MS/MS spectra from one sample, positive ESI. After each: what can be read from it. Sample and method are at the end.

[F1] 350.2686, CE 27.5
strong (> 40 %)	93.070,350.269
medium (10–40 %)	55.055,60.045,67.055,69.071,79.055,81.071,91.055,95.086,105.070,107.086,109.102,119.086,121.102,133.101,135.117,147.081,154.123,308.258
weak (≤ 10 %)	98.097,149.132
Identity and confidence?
Composition C21H36NO3+; not identified further. Estimated probability 1.00.
Assigned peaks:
55.055 C4H7+
60.045 C2H6NO+
67.055 C5H7+
69.071 C5H9+
79.055 C6H7+
81.071 C6H9+
91.055 C7H7+
93.070 C7H9+
95.086 C7H11+
98.097 C6H12N+
105.070 C8H9+
107.086 C8H11+
109.102 C8H13+
119.086 C9H11+
121.102 C9H13+
133.101 C10H13+
135.117 C10H15+
147.081 C10H11O+
149.132 C11H17+
154.123 C9H16NO+
350.269 precursor

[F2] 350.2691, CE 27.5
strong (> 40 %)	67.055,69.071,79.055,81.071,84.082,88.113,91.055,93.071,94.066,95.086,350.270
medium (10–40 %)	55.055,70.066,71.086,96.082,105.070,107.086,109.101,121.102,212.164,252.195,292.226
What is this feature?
Composition C21H36NO3+; not identified further. Estimated probability 0.99.
Assigned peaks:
55.055 C4H7+
67.055 C5H7+
69.071 C5H9+
70.066 C4H8N+
71.086 C5H11+
79.055 C6H7+
81.071 C6H9+
84.082 C5H10N+
88.113 C5H14N+
91.055 C7H7+
93.071 C7H9+
94.066 C6H8N+
95.086 C7H11+
96.082 C6H10N+
105.070 C8H9+
107.086 C8H11+
109.101 C8H13+
121.102 C9H13+
212.164 C12H22NO2+
252.195 C15H26NO2+ loss of C6H10O
350.270 precursor

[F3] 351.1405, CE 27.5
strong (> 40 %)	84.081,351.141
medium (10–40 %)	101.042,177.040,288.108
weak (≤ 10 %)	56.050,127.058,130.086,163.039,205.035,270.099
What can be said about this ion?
C14H27N2O4S2+; most likely C14H26N2O4S2 as [M+H]+. No structure assigned. Estimated probability 0.92.
Assigned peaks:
84.081 C5H10N+
101.042 C5H9S+
130.086 C6H12NO2+
177.040 C7H13OS2+
205.035 C8H13O2S2+
288.108 C13H22NO2S2+ loss of CH5NO2
351.141 precursor

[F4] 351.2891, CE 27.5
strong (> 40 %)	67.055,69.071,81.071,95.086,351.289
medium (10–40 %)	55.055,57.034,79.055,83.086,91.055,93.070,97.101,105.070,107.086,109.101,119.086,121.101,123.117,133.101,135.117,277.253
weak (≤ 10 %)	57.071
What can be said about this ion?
Composition C22H39O3+; not identified further. Estimated probability 1.00.
Assigned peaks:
55.055 C4H7+
57.034 C3H5O+
57.071 C4H9+
67.055 C5H7+
69.071 C5H9+
79.055 C6H7+
81.071 C6H9+
83.086 C6H11+
91.055 C7H7+
93.070 C7H9+
95.086 C7H11+
97.101 C7H13+
105.070 C8H9+
107.086 C8H11+
109.101 C8H13+
119.086 C9H11+
121.101 C9H13+
123.117 C9H15+
133.101 C10H13+
135.117 C10H15+
277.253 C19H33O+ loss of C3H6O2
351.289 precursor

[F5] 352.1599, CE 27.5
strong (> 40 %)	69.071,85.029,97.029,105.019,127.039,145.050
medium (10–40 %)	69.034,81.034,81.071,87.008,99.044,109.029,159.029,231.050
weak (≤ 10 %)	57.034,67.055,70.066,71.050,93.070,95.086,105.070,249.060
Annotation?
C14H26NO9+; most likely C14H22O9 as [M+NH4]+. No structure assigned. Estimated probability 0.97.
Chance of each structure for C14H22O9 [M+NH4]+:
CC(C)=CCOC1OC(COC(=O)CC(=O)O)C(O)C(O)C1O (in silico) 10%
C=CC(C)(C)OC1OC(COC(=O)CC(=O)O)C(O)C(O)C1O (in silico) 4%
not listed 86%
Assigned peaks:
57.034 C3H5O+
67.055 C5H7+
69.034 C4H5O+
69.071 C5H9+
71.050 C4H7O+
81.034 C5H5O+
81.071 C6H9+
85.029 C4H5O2+
87.008 C3H3O3+
93.070 C7H9+
95.086 C7H11+
97.029 C5H5O2+
99.044 C5H7O2+
105.019 C3H5O4+
105.070 C8H9+
109.029 C6H5O2+
127.039 C6H7O3+
145.050 C6H9O4+
159.029 C6H7O5+
249.060 C9H13O8+

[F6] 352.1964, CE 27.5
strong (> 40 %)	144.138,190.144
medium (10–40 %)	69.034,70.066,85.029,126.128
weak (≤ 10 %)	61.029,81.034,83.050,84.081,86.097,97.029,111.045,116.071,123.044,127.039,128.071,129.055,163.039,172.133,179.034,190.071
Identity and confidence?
C15H30NO8+; most likely C15H29NO8 as [M+H]+. No structure assigned. Estimated probability 0.97.
Assigned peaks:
69.034 C4H5O+
70.066 C4H8N+
81.034 C5H5O+
83.050 C5H7O+
84.081 C5H10N+
85.029 C4H5O2+
86.097 C5H12N+
97.029 C5H5O2+
111.045 C6H7O2+
116.071 C5H10NO2+
123.044 C7H7O2+
126.128 C8H16N+
127.039 C6H7O3+
128.071 C6H10NO2+
144.138 C8H18NO+
163.039 C9H7O3+
172.133 C9H18NO2+
190.071 C7H12NO5+
190.144 C9H20NO3+

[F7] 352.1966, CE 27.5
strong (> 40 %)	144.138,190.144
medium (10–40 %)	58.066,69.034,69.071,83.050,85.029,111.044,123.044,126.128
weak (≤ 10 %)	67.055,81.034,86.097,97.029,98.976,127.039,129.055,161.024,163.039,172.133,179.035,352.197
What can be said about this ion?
C15H30NO8+; most likely C15H29NO8 as [M+H]+. No structure assigned. Estimated probability 0.95.
Assigned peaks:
58.066 C3H8N+
67.055 C5H7+
69.034 C4H5O+
69.071 C5H9+
81.034 C5H5O+
83.050 C5H7O+
85.029 C4H5O2+
86.097 C5H12N+
97.029 C5H5O2+
111.044 C6H7O2+
123.044 C7H7O2+
126.128 C8H16N+
127.039 C6H7O3+
129.055 C6H9O3+
144.138 C8H18NO+
161.024 C9H5O3+
163.039 C9H7O3+
172.133 C9H18NO2+
179.035 C9H7O4+
190.144 C9H20NO3+
352.197 precursor

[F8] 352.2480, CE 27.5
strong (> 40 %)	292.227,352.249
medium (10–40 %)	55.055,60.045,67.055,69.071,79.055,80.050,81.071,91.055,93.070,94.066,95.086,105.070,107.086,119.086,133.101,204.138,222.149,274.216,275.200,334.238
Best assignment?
Composition C20H34NO4+; not identified further. Estimated probability 0.99.
Assigned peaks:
55.055 C4H7+
60.045 C2H6NO+
67.055 C5H7+
69.071 C5H9+
79.055 C6H7+
80.050 C5H6N+
81.071 C6H9+
91.055 C7H7+
93.070 C7H9+
94.066 C6H8N+
95.086 C7H11+
105.070 C8H9+
107.086 C8H11+
119.086 C9H11+
133.101 C10H13+
204.138 C13H18NO+
222.149 C13H20NO2+
274.216 C18H28NO+ loss of C2H6O3
275.200 C18H27O2+ loss of C2H7NO2
292.227 C18H30NO2+ loss of C2H4O2
334.238 C20H32NO3+ loss of H2O
352.249 precursor

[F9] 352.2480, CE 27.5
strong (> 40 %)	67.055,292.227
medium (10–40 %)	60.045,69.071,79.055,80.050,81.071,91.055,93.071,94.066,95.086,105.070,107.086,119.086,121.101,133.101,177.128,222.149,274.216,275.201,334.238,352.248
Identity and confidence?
Composition C20H34NO4+; not identified further. Estimated probability 0.99.
Assigned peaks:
60.045 C2H6NO+
67.055 C5H7+
69.071 C5H9+
79.055 C6H7+
80.050 C5H6N+
81.071 C6H9+
91.055 C7H7+
93.071 C7H9+
94.066 C6H8N+
95.086 C7H11+
105.070 C8H9+
107.086 C8H11+
119.086 C9H11+
121.101 C9H13+
133.101 C10H13+
177.128 C12H17O+
222.149 C13H20NO2+
274.216 C18H28NO+ loss of C2H6O3
275.201 C18H27O2+ loss of C2H7NO2
292.227 C18H30NO2+ loss of C2H4O2
334.238 C20H32NO3+ loss of H2O
352.248 precursor

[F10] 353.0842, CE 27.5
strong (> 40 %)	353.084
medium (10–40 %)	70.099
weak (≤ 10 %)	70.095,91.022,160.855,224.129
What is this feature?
No annotation.

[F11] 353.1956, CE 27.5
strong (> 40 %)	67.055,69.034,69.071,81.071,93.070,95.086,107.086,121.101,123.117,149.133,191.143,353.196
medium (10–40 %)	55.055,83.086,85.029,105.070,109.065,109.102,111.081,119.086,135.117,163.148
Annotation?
Composition C19H29O6+; not identified further. Estimated probability 1.00.
Assigned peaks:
55.055 C4H7+
67.055 C5H7+
69.034 C4H5O+
69.071 C5H9+
81.071 C6H9+
83.086 C6H11+
85.029 C4H5O2+
93.070 C7H9+
95.086 C7H11+
105.070 C8H9+
107.086 C8H11+
109.065 C7H9O+
109.102 C8H13+
111.081 C7H11O+
119.086 C9H11+
121.101 C9H13+
123.117 C9H15+
135.117 C10H15+
149.133 C11H17+
163.148 C12H19+
191.143 C13H19O+
353.196 precursor

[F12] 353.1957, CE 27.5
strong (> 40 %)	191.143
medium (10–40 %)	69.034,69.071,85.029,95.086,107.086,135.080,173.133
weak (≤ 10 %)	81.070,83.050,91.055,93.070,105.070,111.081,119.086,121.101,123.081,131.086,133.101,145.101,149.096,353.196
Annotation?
Composition C19H29O6+; not identified further. Estimated probability 0.99.
Assigned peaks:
69.034 C4H5O+
69.071 C5H9+
81.070 C6H9+
83.050 C5H7O+
85.029 C4H5O2+
91.055 C7H7+
93.070 C7H9+
95.086 C7H11+
105.070 C8H9+
107.086 C8H11+
111.081 C7H11O+
119.086 C9H11+
121.101 C9H13+
123.081 C8H11O+
131.086 C10H11+
133.101 C10H13+
135.080 C9H11O+
145.101 C11H13+
149.096 C10H13O+
173.133 C13H17+
191.143 C13H19O+
353.196 precursor

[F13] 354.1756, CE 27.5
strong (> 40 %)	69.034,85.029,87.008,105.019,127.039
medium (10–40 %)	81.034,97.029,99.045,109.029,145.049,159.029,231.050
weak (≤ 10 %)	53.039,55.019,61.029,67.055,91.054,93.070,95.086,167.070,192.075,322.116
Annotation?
C14H28NO9+; most likely C14H24O9 as [M+NH4]+. No structure assigned. Likely class: Fatty Acyls. Estimated probability 0.95.
Chance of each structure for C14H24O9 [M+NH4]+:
CC(C)CCOC1OC(COC(=O)CC(=O)O)C(O)C(O)C1O (in silico) 7%
CCCCCOC1OC(COC(=O)CC(=O)O)C(O)C(O)C1O (in silico) 5%
not listed 88%
Assigned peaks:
53.039 C4H5+
55.019 C3H3O+
61.029 C2H5O2+
67.055 C5H7+
69.034 C4H5O+
81.034 C5H5O+
85.029 C4H5O2+
87.008 C3H3O3+
91.054 C7H7+
93.070 C7H9+
95.086 C7H11+
97.029 C5H5O2+
99.045 C5H7O2+
105.019 C3H5O4+
109.029 C6H5O2+
127.039 C6H7O3+
145.049 C6H9O4+
159.029 C6H7O5+
167.070 C9H11O3+

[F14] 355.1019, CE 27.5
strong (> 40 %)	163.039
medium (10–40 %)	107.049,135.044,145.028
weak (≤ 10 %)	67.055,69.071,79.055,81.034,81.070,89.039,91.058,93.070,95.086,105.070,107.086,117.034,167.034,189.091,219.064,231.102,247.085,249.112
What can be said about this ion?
[M+H]+ of C16H18O9. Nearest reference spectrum Chlorogenic Acid, O=C(C=Cc1ccc(O)c(O)c1)OC1CC(O)(C(=O)O)CC(O)C1O; the fit is partial, so an isomer is as likely. Could also be Cryptochlorogenic acid (O=C(C=Cc1ccc(O)c(O)c1)OC1C(O)CC(O)(C(=O)O)CC1O). Compound class: Organooxygen compounds.
Assigned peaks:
67.055 C5H7+
79.055 C6H7+
89.039 C7H5+
107.049 C7H7O+
117.034 C8H5O+
135.044 C8H7O2+
145.028 C9H5O2+
163.039 C9H7O3+

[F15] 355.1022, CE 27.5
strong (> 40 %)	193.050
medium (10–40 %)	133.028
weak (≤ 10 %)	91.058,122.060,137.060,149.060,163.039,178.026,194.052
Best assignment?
[M+H]+, C16H18O9, COc1cc2ccc(=O)oc2cc1OC1OC(CO)C(O)C(O)C1O, Scopolin [level 2] No standard was run, so an isomer is possible. Compound class: Phenylpropanoids and polyketides > Coumarins and derivatives.
Assigned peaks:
133.028 C8H5O2+
137.060 C8H9O2+
149.060 C9H9O2+
178.026 C9H6O4+•
193.050 C10H9O4+

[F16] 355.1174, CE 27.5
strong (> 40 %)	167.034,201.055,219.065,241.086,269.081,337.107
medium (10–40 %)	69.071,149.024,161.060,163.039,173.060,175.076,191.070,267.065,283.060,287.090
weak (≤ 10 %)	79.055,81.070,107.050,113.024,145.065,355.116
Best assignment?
Composition C20H19O6+; not identified further. Estimated probability 0.96.
Assigned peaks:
69.071 C5H9+
79.055 C6H7+
81.070 C6H9+
107.050 C7H7O+
113.024 C5H5O3+
145.065 C10H9O+
149.024 C8H5O3+
161.060 C10H9O2+
163.039 C9H7O3+
167.034 C8H7O4+
173.060 C11H9O2+
175.076 C11H11O2+
191.070 C11H11O3+
201.055 C12H9O3+
219.065 C12H11O4+
241.086 C15H13O3+
267.065 C16H11O4+ loss of C4H8O2
269.081 C16H13O4+ loss of C4H6O2
283.060 C16H11O5+ loss of C4H8O
337.107 C20H17O5+ loss of H2O
355.116 precursor

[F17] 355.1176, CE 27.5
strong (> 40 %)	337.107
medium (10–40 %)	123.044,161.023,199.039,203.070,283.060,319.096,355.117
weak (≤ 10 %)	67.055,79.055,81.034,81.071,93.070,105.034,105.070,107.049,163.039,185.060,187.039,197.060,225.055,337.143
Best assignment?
Composition C20H19O6+; not identified further. Estimated probability 0.99.
Assigned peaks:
67.055 C5H7+
79.055 C6H7+
81.034 C5H5O+
81.071 C6H9+
93.070 C7H9+
105.034 C7H5O+
105.070 C8H9+
107.049 C7H7O+
123.044 C7H7O2+
161.023 C9H5O3+
163.039 C9H7O3+
185.060 C12H9O2+
187.039 C11H7O3+
197.060 C13H9O2+
199.039 C12H7O3+
203.070 C12H11O3+
225.055 C14H9O3+
283.060 C16H11O5+ loss of C4H8O
319.096 C20H15O4+ loss of 2 H2O
337.107 C20H17O5+ loss of H2O
355.117 precursor

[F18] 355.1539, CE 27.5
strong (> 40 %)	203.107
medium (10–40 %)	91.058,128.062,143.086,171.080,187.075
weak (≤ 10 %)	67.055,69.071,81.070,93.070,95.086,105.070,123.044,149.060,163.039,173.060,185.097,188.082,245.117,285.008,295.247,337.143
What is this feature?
Composition C21H23O5+; not identified further. Estimated probability 0.99.
Assigned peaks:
67.055 C5H7+
69.071 C5H9+
81.070 C6H9+
93.070 C7H9+
95.086 C7H11+
105.070 C8H9+
123.044 C7H7O2+
128.062 C10H8+•
143.086 C11H11+
149.060 C9H9O2+
163.039 C9H7O3+
171.080 C12H11O+
173.060 C11H9O2+
185.097 C13H13O+
187.075 C12H11O2+
203.107 C13H15O2+
245.117 C15H17O3+
337.143 C21H21O4+ loss of H2O

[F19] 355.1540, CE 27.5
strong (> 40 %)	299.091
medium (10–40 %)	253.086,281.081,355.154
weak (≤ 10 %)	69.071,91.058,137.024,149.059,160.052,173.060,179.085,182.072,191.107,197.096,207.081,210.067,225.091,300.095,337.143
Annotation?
Composition C21H23O5+; not identified further. Estimated probability 0.99.
Assigned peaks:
197.096 C14H13O+
225.091 C15H13O2+
253.086 C16H13O3+
281.081 C17H13O4+ loss of C4H10O
299.091 C17H15O5+ loss of C4H8
355.154 precursor

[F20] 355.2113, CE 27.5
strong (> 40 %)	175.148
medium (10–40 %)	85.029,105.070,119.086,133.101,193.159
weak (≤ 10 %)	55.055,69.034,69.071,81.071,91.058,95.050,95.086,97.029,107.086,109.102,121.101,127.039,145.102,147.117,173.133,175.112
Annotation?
Composition C19H31O6+; not identified further. Estimated probability 1.00.
Assigned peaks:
55.055 C4H7+
69.034 C4H5O+
69.071 C5H9+
81.071 C6H9+
85.029 C4H5O2+
95.050 C6H7O+
95.086 C7H11+
97.029 C5H5O2+
105.070 C8H9+
107.086 C8H11+
109.102 C8H13+
119.086 C9H11+
121.101 C9H13+
127.039 C6H7O3+
133.101 C10H13+
145.102 C11H13+
147.117 C11H15+
173.133 C13H17+
175.112 C12H15O+
175.148 C13H19+
193.159 C13H21O+

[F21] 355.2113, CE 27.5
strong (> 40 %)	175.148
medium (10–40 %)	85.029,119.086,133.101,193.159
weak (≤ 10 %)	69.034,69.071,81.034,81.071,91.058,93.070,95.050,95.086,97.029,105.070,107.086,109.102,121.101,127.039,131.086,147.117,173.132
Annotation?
Composition C19H31O6+; not identified further. Estimated probability 1.00.
Assigned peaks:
69.034 C4H5O+
69.071 C5H9+
85.029 C4H5O2+
93.070 C7H9+
95.050 C6H7O+
95.086 C7H11+
97.029 C5H5O2+
105.070 C8H9+
107.086 C8H11+
109.102 C8H13+
119.086 C9H11+
121.101 C9H13+
127.039 C6H7O3+
133.101 C10H13+
147.117 C11H15+
173.132 C13H17+
175.148 C13H19+
193.159 C13H21O+

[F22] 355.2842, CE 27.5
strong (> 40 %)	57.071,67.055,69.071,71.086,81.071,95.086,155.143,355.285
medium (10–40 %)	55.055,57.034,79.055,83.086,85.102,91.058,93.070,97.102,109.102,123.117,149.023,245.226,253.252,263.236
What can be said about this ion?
Composition C21H39O4+; not identified further. Estimated probability 1.00.
Assigned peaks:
55.055 C4H7+
57.034 C3H5O+
57.071 C4H9+
67.055 C5H7+
69.071 C5H9+
71.086 C5H11+
79.055 C6H7+
81.071 C6H9+
83.086 C6H11+
85.102 C6H13+
93.070 C7H9+
95.086 C7H11+
97.102 C7H13+
109.102 C8H13+
123.117 C9H15+
155.143 C10H19O+
245.226 C18H29+
253.252 C17H33O+
263.236 C18H31O+ loss of C3H8O3
355.285 precursor

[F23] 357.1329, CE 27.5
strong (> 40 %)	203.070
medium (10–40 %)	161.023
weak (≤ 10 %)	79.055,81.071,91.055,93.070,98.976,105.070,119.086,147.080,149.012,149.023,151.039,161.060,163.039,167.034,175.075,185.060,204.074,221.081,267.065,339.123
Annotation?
C20H21O6+; most likely C20H20O6 as [M+H]+. No structure assigned. Likely class: Linear 1,3-diarylpropanoids. Estimated probability 0.94.
Assigned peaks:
147.080 C10H11O+
161.023 C9H5O3+
161.060 C10H9O2+
167.034 C8H7O4+
185.060 C12H9O2+
203.070 C12H11O3+
221.081 C12H13O4+

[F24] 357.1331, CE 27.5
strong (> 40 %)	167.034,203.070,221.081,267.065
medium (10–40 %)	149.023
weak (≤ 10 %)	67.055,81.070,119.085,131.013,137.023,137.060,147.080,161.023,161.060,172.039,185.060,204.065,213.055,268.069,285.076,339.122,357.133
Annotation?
C20H21O6+; most likely C20H20O6 as [M+H]+. No structure assigned. Estimated probability 0.83.
Assigned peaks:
137.023 C7H5O3+
137.060 C8H9O2+
149.023 C8H5O3+
161.023 C9H5O3+
167.034 C8H7O4+
203.070 C12H11O3+
221.081 C12H13O4+
267.065 C16H11O4+ loss of C4H10O2
285.076 C16H13O5+ loss of C4H8O
357.133 precursor

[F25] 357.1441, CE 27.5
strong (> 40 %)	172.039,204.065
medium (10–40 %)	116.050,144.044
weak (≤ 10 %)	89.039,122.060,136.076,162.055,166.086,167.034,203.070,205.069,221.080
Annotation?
C19H21N2O5+; most likely C19H20N2O5 as [M+H]+. No structure assigned. Estimated probability 0.74.
Assigned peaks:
116.050 C8H6N+
144.044 C9H6NO+
162.055 C9H8NO2+
172.039 C10H6NO2+
203.070 C12H11O3+
204.065 C11H10NO3+
221.080 C12H13O4+

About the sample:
Species named by the depositors: Morus alba
MS platform: Q Exactive
Study: Reference metabolome of Morus alba, several tissues, redundant spectra removed
